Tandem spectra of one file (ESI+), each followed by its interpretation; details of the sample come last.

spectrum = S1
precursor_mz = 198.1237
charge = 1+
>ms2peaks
60.0813 = 309 (C3H10N+)
95.0604 = 1000 (C5H7N2+)
136.0523 = 31
152.0706 = 46 (C8H10NO2+ loss of CH6N2)
154.1339 = 481 (C8H16N3+ loss of CO2)
198.1243 = 113 (C9H16N3O2+ (precursor))
//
Composition C9H16N3O2+; not identified further. Class: Carboxylic acids and derivatives. Estimated probability 1.00. Retention 0.4 min.

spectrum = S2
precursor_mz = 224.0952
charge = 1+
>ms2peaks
58.0656 = 70 (C3H8N+)
59.0734 = 39
60.0813 = 179 (C3H10N+)
81.0007 = 68 (CH5O2S+)
85.0286 = 15
101.0598 = 16
124.0395 = 20
147.0111 = 52 (C5H7O3S+ loss of C3H11NO)
157.0344 = 14
165.0217 = 691 (C5H9O4S+ loss of C3H9N)
192.0876 = 33
224.0951 = 1000 (C8H18NO4S+ (precursor))
//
Best formula C8H17NO4S as [M+H]+; not identified further. Retention 0.4 min.

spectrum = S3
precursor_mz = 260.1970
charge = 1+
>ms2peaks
72.0810 = 80 (C4H10N+)
84.0445 = 49 (C4H6NO+)
84.0809 = 1000 (C5H10N+)
86.0965 = 420 (C5H12N+)
101.1074 = 50 (C5H13N2+)
129.1022 = 236 (C6H13N2O+)
130.0499 = 238 (C5H8NO3+)
130.0863 = 78 (C6H12NO2+)
147.0764 = 415 (C5H11N2O3+)
147.1127 = 162
161.0921 = 55 (C6H13N2O3+ loss of C6H13N)
201.0929 = 136
243.1703 = 114 (C12H23N2O3+ loss of NH3)
260.1968 = 216 (C12H26N3O3+ (precursor))
//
Ion C12H26N3O3+, likely [M+H]+ of C12H25N3O3; structure open. Estimated probability 0.96. Retention 0.4 min.

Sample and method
Source given for the study: environmental samples
MS platform: Q Exactive
Preparation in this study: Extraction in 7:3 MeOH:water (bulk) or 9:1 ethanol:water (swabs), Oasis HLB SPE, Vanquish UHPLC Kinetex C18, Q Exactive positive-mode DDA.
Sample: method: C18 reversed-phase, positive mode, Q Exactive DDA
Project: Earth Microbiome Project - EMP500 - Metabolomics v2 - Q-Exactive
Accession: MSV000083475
